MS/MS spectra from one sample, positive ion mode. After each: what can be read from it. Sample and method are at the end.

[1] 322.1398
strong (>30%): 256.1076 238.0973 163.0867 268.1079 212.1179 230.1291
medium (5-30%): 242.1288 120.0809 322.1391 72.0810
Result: Ion C15H20N3O5+, likely [M+H]+ of C15H19N3O5; structure open. Confidence 0.80. Observed at 2.5 min.
Possible structures for C15H19N3O5 [M+H]+ (probability): N#CC(CO)Cc1ccc(N2CCCC(O)C2)c([N+](=O)[O-])c1O (in silico) (11%); something else (89%)
Peaks: m/z 72.0810 C4H10N+; m/z 120.0809 C8H10N+; m/z 163.0867 C9H11N2O+; m/z 212.1179 C13H14N3+; m/z 230.1291 C13H16N3O+; m/z 238.0973 C14H12N3O+; m/z 242.1288 C14H16N3O+; m/z 256.1076 C14H14N3O2+; m/z 268.1079 C15H14N3O2+; m/z 322.1391 C15H20N3O5+ precursor

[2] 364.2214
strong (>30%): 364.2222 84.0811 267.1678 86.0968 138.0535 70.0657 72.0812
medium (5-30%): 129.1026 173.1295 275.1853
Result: Ion C17H31N3NaO4+, likely [M+Na]+ of C17H31N3O4; structure open. Confidence 0.93. Observed at 2.5 min.
Possible structures for C17H31N3O4 [M+Na]+ (probability): Ile-Leu-Pro, CCC(C)C(N)C(=O)NC(CC(C)C)C(=O)N1CCCC1C(=O)O (6%); Ile-Ile-Pro, CCC(C)C(N)C(=O)NC(C(=O)N1CCCC1C(=O)O)C(C)CC (5%); something else (89%)
Peaks: m/z 70.0657 C4H8N+; m/z 72.0812 C4H10N+; m/z 84.0811 C5H10N+; m/z 86.0968 C5H12N+; m/z 129.1026 C6H13N2O+; m/z 138.0535 C5H9NNaO2+; m/z 267.1678 C12H24N2NaO3+; m/z 364.2222 C17H31N3NaO4+ precursor

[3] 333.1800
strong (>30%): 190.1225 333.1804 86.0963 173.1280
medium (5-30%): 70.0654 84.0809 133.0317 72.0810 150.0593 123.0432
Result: Ion C18H25N2O4+, likely [M+H]+ of C18H24N2O4; structure open. Likely class: Carboxylic acids and derivatives. Confidence 0.91. Observed at 2.6 min.
Peaks: m/z 70.0654 C4H8N+; m/z 72.0810 C4H10N+; m/z 84.0809 C5H10N+; m/z 86.0963 C5H12N+; m/z 123.0432 C7H7O2+; m/z 173.1280 C8H17N2O2+; m/z 190.1225 C12H16NO+; m/z 333.1804 C18H25N2O4+ precursor

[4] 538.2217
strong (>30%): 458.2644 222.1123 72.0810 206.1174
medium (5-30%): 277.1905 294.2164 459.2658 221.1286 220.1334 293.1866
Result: Ion C25H36N3O8S+, likely [M+H]+ of C25H35N3O8S; structure open. Confidence 0.94. Observed at 2.6 min.
Peaks: m/z 72.0810 C4H10N+; m/z 206.1174 C12H16NO2+; m/z 220.1334 C13H18NO2+; m/z 221.1286 C12H17N2O2+; m/z 222.1123 C12H16NO3+; m/z 277.1905 C16H25N2O2+; m/z 293.1866 C16H25N2O3+; m/z 294.2164 C16H28N3O2+; m/z 458.2644 C25H36N3O5+

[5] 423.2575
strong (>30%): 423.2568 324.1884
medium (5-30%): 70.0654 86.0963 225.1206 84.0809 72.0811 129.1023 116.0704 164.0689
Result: Ion C19H36N4NaO5+, likely [M+Na]+ of C19H36N4O5; structure open. Confidence 0.94. Observed at 2.7 min.
Peaks: m/z 70.0654 C4H8N+; m/z 72.0811 C4H10N+; m/z 84.0809 C5H10N+; m/z 86.0963 C5H12N+; m/z 116.0704 C5H10NO2+; m/z 129.1023 C6H13N2O+; m/z 164.0689 C7H11NNaO2+; m/z 225.1206 C9H18N2NaO3+; m/z 324.1884 C14H27N3NaO4+; m/z 423.2568 C19H36N4NaO5+ precursor

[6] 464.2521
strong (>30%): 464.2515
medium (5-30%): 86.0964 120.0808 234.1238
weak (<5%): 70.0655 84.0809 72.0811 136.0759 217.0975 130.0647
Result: Ion C25H35N3NaO4+, likely [M+Na]+ of C25H35N3O4; structure open. This ion alone may not settle the call. Confidence 0.91. Observed at 2.8 min.
Peaks: m/z 70.0655 C4H8N+; m/z 72.0811 C4H10N+; m/z 84.0809 C5H10N+; m/z 86.0964 C5H12N+; m/z 120.0808 C8H10N+; m/z 130.0647 C9H8N+; m/z 136.0759 C8H10NO+; m/z 217.0975 C12H13N2O2+; m/z 234.1238 C12H16N3O2+; m/z 464.2515 C25H35N3NaO4+ precursor

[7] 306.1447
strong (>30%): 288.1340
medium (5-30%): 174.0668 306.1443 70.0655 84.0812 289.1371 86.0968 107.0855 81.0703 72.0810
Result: Ion C15H20N3O4+, likely [M+H]+ of C15H19N3O4; structure open. Confidence 0.72. Observed at 2.9 min.
Possible structures for C15H19N3O4 [M+H]+ (probability): Abunidazole, Cn1c([N+](=O)[O-])cnc1C(O)c1cc(C(C)(C)C)ccc1O (31%); something else (69%)
Peaks: m/z 70.0655 C4H8N+; m/z 72.0810 C4H10N+; m/z 81.0703 C6H9+; m/z 84.0812 C5H10N+; m/z 86.0968 C5H12N+; m/z 107.0855 C8H11+; m/z 174.0668 C9H8N3O+; m/z 288.1340 C15H18N3O3+; m/z 306.1443 C15H20N3O4+ precursor

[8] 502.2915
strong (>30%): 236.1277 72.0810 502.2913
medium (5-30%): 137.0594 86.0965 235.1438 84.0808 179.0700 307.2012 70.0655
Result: Ion C27H40N3O6+, likely [M+H]+ of C27H39N3O6; structure open. Likely class: Phenols. Confidence 0.95. Observed at 2.9 min.
Possible structures for C27H39N3O6 [M+H]+ (probability): COc1cc(CCC(=O)NCCCCNCCCNC(=O)CCc2ccc(O)c(OC)c2)ccc1O (in silico) (16%); COc1ccc(CCC(=O)NCCCCNCCCNC(=O)CCc2ccc(OC)c(O)c2)cc1O (in silico) (3%); something else (81%)
Peaks: m/z 70.0655 C4H8N+; m/z 72.0810 C4H10N+; m/z 84.0808 C5H10N+; m/z 86.0965 C5H12N+; m/z 137.0594 C8H9O2+; m/z 179.0700 C10H11O3+; m/z 235.1438 C13H19N2O2+; m/z 236.1277 C13H18NO3+; m/z 307.2012 C17H27N2O3+; m/z 502.2913 C27H40N3O6+ precursor

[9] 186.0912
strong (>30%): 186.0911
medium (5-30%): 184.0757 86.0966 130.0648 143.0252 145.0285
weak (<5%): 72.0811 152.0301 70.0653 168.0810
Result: Formula only (level 4): C12H11NO, [M+H]+. Observed at 3.0 min.
Peaks: m/z 70.0653 C4H8N+; m/z 130.0648 C9H8N+; m/z 168.0810 C12H10N+; m/z 186.0911 C12H12NO+ precursor

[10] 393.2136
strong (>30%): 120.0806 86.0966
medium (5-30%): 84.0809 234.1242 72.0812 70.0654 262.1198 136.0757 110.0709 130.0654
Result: Ion C19H29N4O5+, likely [M+H]+ of C19H28N4O5; structure open. Likely class: Polypeptides. Confidence 0.93. Observed at 3.0 min.
Peaks: m/z 70.0654 C4H8N+; m/z 72.0812 C4H10N+; m/z 84.0809 C5H10N+; m/z 86.0966 C5H12N+; m/z 110.0709 C5H8N3+; m/z 120.0806 C8H10N+; m/z 130.0654 C9H8N+; m/z 136.0757 C8H10NO+; m/z 234.1242 C12H16N3O2+; m/z 262.1198 C15H18O4+•

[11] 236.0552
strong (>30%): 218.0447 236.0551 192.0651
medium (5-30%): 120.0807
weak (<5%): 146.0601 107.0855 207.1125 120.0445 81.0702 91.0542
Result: Ion C11H10NO5+, likely [M+H]+ of C11H9NO5; structure open. Confidence 0.83. Observed at 3.2 min.
Peaks: m/z 120.0445 C7H6NO+; m/z 120.0807 C8H10N+; m/z 146.0601 C9H8NO+; m/z 192.0651 C10H10NO3+; m/z 218.0447 C11H8NO4+; m/z 236.0551 C11H10NO5+ precursor

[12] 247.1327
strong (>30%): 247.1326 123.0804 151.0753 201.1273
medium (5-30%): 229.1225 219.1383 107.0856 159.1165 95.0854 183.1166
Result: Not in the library, but it fragments like 1,2-Dihydro-alpha-santonin (CC1=C2C3OC(=O)C(C)C3CCC2(C)CCC1=O) offset by -2.0157 = -H2. So [M+H]+ of C15H18O3. The formula is firmer than the structure. Observed at 3.4 min.
Peaks: m/z 95.0854 C7H11+; m/z 107.0856 C8H11+; m/z 123.0804 C8H11O+; m/z 151.0753 C9H11O2+; m/z 159.1165 C12H15+; m/z 183.1166 C14H15+; m/z 201.1273 C14H17O+; m/z 219.1383 C14H19O2+; m/z 229.1225 C15H17O2+; m/z 247.1326 C15H19O3+ precursor

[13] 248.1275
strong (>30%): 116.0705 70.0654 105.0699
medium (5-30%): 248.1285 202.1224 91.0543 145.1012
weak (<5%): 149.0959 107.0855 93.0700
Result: C14H17NO3, [M+H]+, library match (level 2). SMILES O=C(O)C1CCCN1C(=O)CCc1ccccc1 Regioisomers cannot be ruled out by MS2. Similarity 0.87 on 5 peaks. Observed at 3.7 min.
Peaks: m/z 70.0654 C4H8N+ pyrrolinium (proline/pyrrolidine immonium); m/z 91.0543 C7H7+ benzyl/tropylium; m/z 105.0699 C8H9+; m/z 116.0705 C5H10NO2+; m/z 202.1224 C13H16NO+; m/z 248.1285 C14H18NO3+ precursor

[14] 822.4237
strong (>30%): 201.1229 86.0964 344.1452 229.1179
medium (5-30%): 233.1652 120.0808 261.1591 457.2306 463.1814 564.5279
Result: Ion C38H60N7O13+, likely [M+H]+ of C38H59N7O13; structure open. Likely class: Polypeptides. Confidence 0.93. Observed at 3.8 min.
Peaks: m/z 86.0964 C5H12N+; m/z 120.0808 C8H10N+; m/z 201.1229 C9H17N2O3+; m/z 229.1179 C10H17N2O4+; m/z 233.1652 C14H21N2O+; m/z 261.1591 C15H21N2O2+

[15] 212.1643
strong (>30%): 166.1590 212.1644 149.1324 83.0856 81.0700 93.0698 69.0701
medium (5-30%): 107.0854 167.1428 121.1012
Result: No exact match. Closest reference: Dodecanedioic acid, O=C(O)CCCCCCCCCCC(=O)O ([M+H-H2O]+ 213.1485), shifted by -0.9840 (+HN -O). Ion formula C12H22NO2+. Suggests O replaced by NH (such as acid to amide). The link is tentative. Observed at 4.0 min.
Peaks: m/z 69.0701 C5H9+; m/z 81.0700 C6H9+; m/z 83.0856 C6H11+; m/z 93.0698 C7H9+; m/z 107.0854 C8H11+; m/z 121.1012 C9H13+; m/z 149.1324 C11H17+; m/z 166.1590 C11H20N+; m/z 167.1428 C11H19O+; m/z 212.1644 C12H22NO2+ precursor

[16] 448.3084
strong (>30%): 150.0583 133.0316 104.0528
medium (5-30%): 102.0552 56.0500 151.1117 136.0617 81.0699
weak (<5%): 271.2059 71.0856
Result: Formula only (level 4): C23H45NO5S, [M+H]+. Observed at 4.2 min.
Peaks: m/z 56.0500 C3H6N+; m/z 71.0856 C5H11+; m/z 81.0699 C6H9+; m/z 102.0552 C4H8NO2+; m/z 104.0528 C4H10NS+; m/z 133.0316 C5H9O2S+; m/z 150.0583 C5H12NO2S+; m/z 151.1117 C10H15O+

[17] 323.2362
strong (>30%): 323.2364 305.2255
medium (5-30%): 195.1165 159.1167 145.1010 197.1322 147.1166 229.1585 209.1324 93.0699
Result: Composition C23H31O+; not identified further. Confidence 0.98. Observed at 4.4 min.
Peaks: m/z 93.0699 C7H9+; m/z 145.1010 C11H13+; m/z 147.1166 C11H15+; m/z 159.1167 C12H15+; m/z 195.1165 C15H15+; m/z 197.1322 C15H17+; m/z 209.1324 C16H17+; m/z 229.1585 C16H21O+; m/z 305.2255 C23H29+; m/z 323.2364 C23H31O+ precursor

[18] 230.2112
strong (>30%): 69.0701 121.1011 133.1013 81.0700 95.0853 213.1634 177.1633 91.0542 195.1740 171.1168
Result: Composition C13H28NO2+; not identified further. Confidence 1.00. Observed at 4.4 min.
Peaks: m/z 69.0701 C5H9+; m/z 81.0700 C6H9+; m/z 91.0542 C7H7+; m/z 95.0853 C7H11+; m/z 121.1011 C9H13+; m/z 177.1633 C13H21+; m/z 195.1740 C13H23O+

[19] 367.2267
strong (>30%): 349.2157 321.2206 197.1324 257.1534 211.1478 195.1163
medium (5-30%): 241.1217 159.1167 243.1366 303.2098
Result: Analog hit: Dehydrocholic acid | CC(CCC(=O)O)C1CCC2C3C(=O)CC4CC(=O)CCC4(C)C3CC(=O)C12C | [M+H-H2O]+ | delta -18.0106 | -H2O. That gives C24H31O3+. The formula is firmer than the structure. Observed at 4.5 min.
Peaks: m/z 159.1167 C12H15+; m/z 195.1163 C15H15+; m/z 197.1324 C15H17+; m/z 211.1478 C16H19+; m/z 241.1217 C16H17O2+; m/z 257.1534 C17H21O2+; m/z 303.2098 C23H27+; m/z 321.2206 C23H29O+; m/z 349.2157 C24H29O2+

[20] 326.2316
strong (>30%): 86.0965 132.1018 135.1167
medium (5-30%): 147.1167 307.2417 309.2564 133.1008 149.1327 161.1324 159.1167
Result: Composition C18H32NO4+; not identified further. Confidence 1.00. Observed at 4.5 min.
Possible structures for C18H31NO4 [M+H]+ (probability): N-<9,10-dihydrojasmonoyl>-(S)-isoleucine, CCCCCC1C(=O)CCC1CC(=O)NC(C(=O)O)C(C)CC (21%); something else (79%)
Peaks: m/z 86.0965 C5H12N+; m/z 132.1018 C6H14NO2+; m/z 133.1008 C10H13+; m/z 135.1167 C10H15+; m/z 147.1167 C11H15+; m/z 149.1327 C11H17+; m/z 159.1167 C12H15+; m/z 161.1324 C12H17+

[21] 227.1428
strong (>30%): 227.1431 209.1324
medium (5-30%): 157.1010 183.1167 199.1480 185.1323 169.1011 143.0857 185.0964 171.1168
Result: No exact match. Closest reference: Dehydrocostus lactone, C=C1C(=O)OC2C1CCC(=C)C1CCC(=C)C12 ([M+H-H2O]+ 213.1274), shifted by +14.0157 (+CH2). That gives C16H19O+. Likely change: one more CH2 (methylated form or homolog). Treat the relationship as a lead only. Observed at 4.6 min.
Peaks: m/z 143.0857 C11H11+; m/z 157.1010 C12H13+; m/z 169.1011 C13H13+; m/z 171.1168 C13H15+; m/z 183.1167 C14H15+; m/z 185.0964 C13H13O+; m/z 185.1323 C14H17+; m/z 199.1480 C15H19+; m/z 209.1324 C16H17+; m/z 227.1431 C16H19O+ precursor

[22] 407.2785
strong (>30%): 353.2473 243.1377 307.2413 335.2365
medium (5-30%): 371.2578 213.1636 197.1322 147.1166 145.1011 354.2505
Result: 3-alpha-7-beta-12-keto, C24H38O5, [M+H]+, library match (level 2). SMILES OC1CC2CC(O)CCC2(C)C2CC(=O)C3(C)C(C(C)CCC(=O)O)CCC3C12 Isomers are not excluded. Observed at 4.6 min.
Peaks: m/z 145.1011 C11H13+; m/z 147.1166 C11H15+; m/z 197.1322 C15H17+; m/z 213.1636 C16H21+; m/z 307.2413 C23H31+; m/z 335.2365 C24H31O+; m/z 353.2473 C24H33O2+; m/z 371.2578 C24H35O3+

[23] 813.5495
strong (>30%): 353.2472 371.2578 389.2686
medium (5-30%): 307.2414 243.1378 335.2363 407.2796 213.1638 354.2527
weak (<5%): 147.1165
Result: Composition C48H77O10+; not identified further. Confidence 1.00. Observed at 4.6 min.
Peaks: m/z 147.1165 C11H15+; m/z 213.1638 C16H21+; m/z 243.1378 C16H19O2+; m/z 307.2414 C23H31+; m/z 335.2363 C24H31O+; m/z 353.2472 C24H33O2+; m/z 371.2578 C24H35O3+; m/z 389.2686 C24H37O4+; m/z 407.2796 C24H39O5+

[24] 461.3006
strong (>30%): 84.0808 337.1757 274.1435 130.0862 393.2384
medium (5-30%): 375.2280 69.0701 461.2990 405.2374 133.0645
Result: Ion C26H41N2O5+, likely [M+H]+ of C26H40N2O5; structure open. Confidence 0.88. Observed at 4.7 min.
Peaks: m/z 69.0701 C5H9+; m/z 84.0808 C5H10N+; m/z 130.0862 C6H12NO2+; m/z 133.0645 C9H9O+; m/z 274.1435 C16H20NO3+; m/z 337.1757 C17H25N2O5+; m/z 375.2280 C21H31N2O4+; m/z 393.2384 C21H33N2O5+; m/z 405.2374 C22H33N2O5+; m/z 461.2990 C26H41N2O5+ precursor

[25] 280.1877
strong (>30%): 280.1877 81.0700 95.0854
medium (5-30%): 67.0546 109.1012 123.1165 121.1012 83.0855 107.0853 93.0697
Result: Ion C14H27NNaO3+, likely [M+Na]+ of C14H27NO3; structure open. Likely class: Fatty Acyls. This ion alone may not settle the call. Confidence 0.92. Observed at 5.2 min.
Peaks: m/z 67.0546 C5H7+; m/z 81.0700 C6H9+; m/z 83.0855 C6H11+; m/z 93.0697 C7H9+; m/z 95.0854 C7H11+; m/z 107.0853 C8H11+; m/z 109.1012 C8H13+; m/z 121.1012 C9H13+; m/z 123.1165 C9H15+; m/z 280.1877 C14H27NNaO3+ precursor

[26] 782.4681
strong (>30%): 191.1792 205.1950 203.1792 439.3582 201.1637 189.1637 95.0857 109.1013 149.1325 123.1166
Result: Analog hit: Zingibroside R1 | CC1(C)CCC2(C(=O)O)CCC3(C)C(=CCC4C5(C)CCC(OC6OC(C(=O)O)C(O)C(O)C6OC6OC(CO)C(O)C(O)C6O)C(C)(C)C5CCC43C)C2C1 | [M+NH4]+ | delta -30.0106 | -CH2O. Likely C41H64O13, observed as [M+NH4]+. Treat the relationship as a lead only. Observed at 5.7 min.
Peaks: m/z 95.0857 C7H11+; m/z 109.1013 C8H13+; m/z 123.1166 C9H15+; m/z 149.1325 C11H17+; m/z 189.1637 C14H21+; m/z 191.1792 C14H23+; m/z 201.1637 C15H21+; m/z 203.1792 C15H23+; m/z 205.1950 C15H25+; m/z 439.3582 C30H47O2+

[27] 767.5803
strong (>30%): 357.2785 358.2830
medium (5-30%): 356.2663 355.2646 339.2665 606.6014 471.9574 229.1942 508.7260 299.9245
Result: [M+H]+ of C48H78O7: CC(CCC(=O)OC1CCC2(C)C(C1)CC(O)C1C2CCC2(C)C(C(C)CCC(=O)O)CCC12)C1CCC2C3CC(O)C4CC(O)CCC4(C)C3CCC12C, or an isomer much like it. Confidence 1.00. Observed at 5.8 min.
Peaks: m/z 229.1942 C17H25+; m/z 357.2785 C24H37O2+

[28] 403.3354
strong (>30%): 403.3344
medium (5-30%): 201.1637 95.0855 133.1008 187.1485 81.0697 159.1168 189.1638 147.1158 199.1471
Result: Composition C30H43+; not identified further. Confidence 0.96. Observed at 6.2 min.
Peaks: m/z 81.0697 C6H9+; m/z 95.0855 C7H11+; m/z 133.1008 C10H13+; m/z 147.1158 C11H15+; m/z 159.1168 C12H15+; m/z 187.1485 C14H19+; m/z 189.1638 C14H21+; m/z 199.1471 C15H19+; m/z 201.1637 C15H21+; m/z 403.3344 C30H43+ precursor

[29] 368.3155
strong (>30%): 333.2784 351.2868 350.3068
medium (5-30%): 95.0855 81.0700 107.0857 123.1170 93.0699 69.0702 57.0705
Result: Ion C22H42NO3+, likely [M+NH4]+ of C22H38O3; structure open. Confidence 0.93. Observed at 6.2 min.
Possible structures for C22H38O3 [M+NH4]+ (probability): 3,4-Dimethyl-5-pentyl-2-furanundecanoic acid, CCCCCc1oc(CCCCCCCCCCC(=O)O)c(C)c1C (11%); 11-(5-hexyl-4-methylfuran-2-yl)undecanoic acid, CCCCCCc1oc(CCCCCCCCCCC(=O)O)cc1C (3%); something else (86%)
Peaks: m/z 57.0705 C4H9+; m/z 69.0702 C5H9+; m/z 81.0700 C6H9+; m/z 93.0699 C7H9+; m/z 95.0855 C7H11+; m/z 107.0857 C8H11+; m/z 123.1170 C9H15+; m/z 333.2784 C22H37O2+

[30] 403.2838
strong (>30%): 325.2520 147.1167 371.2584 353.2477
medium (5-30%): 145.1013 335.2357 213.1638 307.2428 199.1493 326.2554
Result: Ion C25H39O4+, likely [M+H]+ of C25H38O4; structure open. Confidence 0.97. Observed at 6.5 min.
Possible structures for C25H38O4 [M+H]+ (probability): COC(=O)CCC(C)C1CCC2C3CCC4CC(=O)CCC4(C)C3CC(=O)C12C (27%); COC(=O)CCC(C)C1CCC2C3CCC4CC5CCC4(C)C3(O5)C(=O)CC12C (5%); COC(=O)CCC(C)C1CCC2C3C(=O)CC4CCCCC4(C)C3C(=O)CC12C (3%); something else (65%)
Peaks: m/z 145.1013 C11H13+; m/z 147.1167 C11H15+; m/z 213.1638 C16H21+; m/z 307.2428 C23H31+; m/z 325.2520 C23H33O+; m/z 335.2357 C24H31O+; m/z 353.2477 C24H33O2+; m/z 371.2584 C24H35O3+

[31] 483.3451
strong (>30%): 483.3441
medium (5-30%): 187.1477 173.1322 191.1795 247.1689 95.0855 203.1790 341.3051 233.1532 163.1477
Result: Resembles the [M+H]+ spectrum of Ursolic acid 3-acetate (CC(=O)OC1CCC2(C)C(CCC3(C)C2CC=C2C4C(C)C(C)CCC4(C(=O)O)CCC23C)C1(C)C, m/z 499.3782); the precursor differs by -CH4. So [M+H]+ of C31H46O4. The scaffold is a hypothesis. Observed at 6.8 min.
Peaks: m/z 95.0855 C7H11+; m/z 163.1477 C12H19+; m/z 173.1322 C13H17+; m/z 187.1477 C14H19+; m/z 191.1795 C14H23+; m/z 203.1790 C15H23+; m/z 233.1532 C15H21O2+; m/z 247.1689 C16H23O2+; m/z 483.3441 C31H47O4+ precursor

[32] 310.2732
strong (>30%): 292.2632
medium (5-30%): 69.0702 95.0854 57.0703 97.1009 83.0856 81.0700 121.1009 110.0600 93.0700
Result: Composition C19H36NO2+; not identified further. Confidence 0.98. Observed at 7.0 min.
Peaks: m/z 57.0703 C4H9+; m/z 69.0702 C5H9+; m/z 81.0700 C6H9+; m/z 83.0856 C6H11+; m/z 93.0700 C7H9+; m/z 95.0854 C7H11+; m/z 97.1009 C7H13+; m/z 110.0600 C6H8NO+; m/z 121.1009 C9H13+; m/z 292.2632 C19H34NO+

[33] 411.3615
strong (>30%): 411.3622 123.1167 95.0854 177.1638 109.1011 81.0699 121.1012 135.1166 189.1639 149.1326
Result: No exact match. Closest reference: Katonic acid methyl ester, COC(=O)C1(C)CCC2(C)CCC3(C)C(=CCC4C5(C)CCC(O)C(C)(C)C5CCC43C)C2C1 ([M+H-H2O]+ 453.3727), shifted by -42.0106 (-C2H2O). That gives C29H47O+. The link is tentative. Observed at 7.1 min.
Peaks: m/z 81.0699 C6H9+; m/z 95.0854 C7H11+; m/z 109.1011 C8H13+; m/z 121.1012 C9H13+; m/z 123.1167 C9H15+; m/z 135.1166 C10H15+; m/z 149.1326 C11H17+; m/z 177.1638 C13H21+; m/z 189.1639 C14H21+; m/z 411.3622 C29H47O+ precursor

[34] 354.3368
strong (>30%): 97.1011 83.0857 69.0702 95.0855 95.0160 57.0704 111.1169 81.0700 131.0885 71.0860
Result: Composition C22H44NO2+; not identified further. Confidence 1.00. Observed at 8.0 min.
Peaks: m/z 57.0704 C4H9+; m/z 69.0702 C5H9+; m/z 71.0860 C5H11+; m/z 81.0700 C6H9+; m/z 83.0857 C6H11+; m/z 95.0855 C7H11+; m/z 97.1011 C7H13+; m/z 111.1169 C8H15+

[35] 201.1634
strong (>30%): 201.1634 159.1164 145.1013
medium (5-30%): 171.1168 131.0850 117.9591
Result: Composition C15H21+; not identified further. Confidence 1.00. Observed at 8.1 min.
Peaks: m/z 131.0850 C10H11+; m/z 145.1013 C11H13+; m/z 159.1164 C12H15+; m/z 171.1168 C13H15+; m/z 201.1634 C15H21+ precursor

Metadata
Source: Mus musculus
Instrument: Q Exactive
Study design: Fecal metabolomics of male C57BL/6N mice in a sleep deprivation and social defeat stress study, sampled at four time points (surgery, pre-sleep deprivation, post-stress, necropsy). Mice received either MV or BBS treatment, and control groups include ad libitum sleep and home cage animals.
Strain: C57BL/6N
Method: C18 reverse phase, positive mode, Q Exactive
Latitude and longitude as deposited: 42.06 N, 87.67 W
Time: pre sleep deprivation
Extract: methanol-water (1:1)
Sleep: sleep deprivation
Treatment: BBS (control)
Material: stool
Title: ONR Primary - Stool
Repository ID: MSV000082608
